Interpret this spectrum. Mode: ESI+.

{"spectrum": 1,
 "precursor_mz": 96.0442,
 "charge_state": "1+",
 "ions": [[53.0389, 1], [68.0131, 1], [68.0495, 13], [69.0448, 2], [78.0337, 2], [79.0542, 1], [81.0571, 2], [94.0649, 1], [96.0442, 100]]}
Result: Fragments: 78.0337 C5H4N+, 68.0495 C4H6N+. Likely formula C5H5NO ([M+H]+, ion C5H6NO+). Confidence 1.00. Eluted at 22 s.
Possible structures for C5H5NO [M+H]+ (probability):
3-hydroxypyridine, Oc1cccnc1, p=0.12
4-Pyridinol, O=c1cc[nH]cc1, p=0.06
2-Pyridone, O=c1cccc[nH]1, p=0.04
none of these, p=0.78

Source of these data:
Organism or sample type: Mus musculus
Acquired on: Q Exactive
Method: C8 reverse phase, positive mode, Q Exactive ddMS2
Distance from anus: 25 cm
Setting: jejunum
Health: healthy
Time: 89 days post infection
Treatment: uninfected control
Material: small intestine tissue
Title: Mice GIMap Small-Intestine Positive
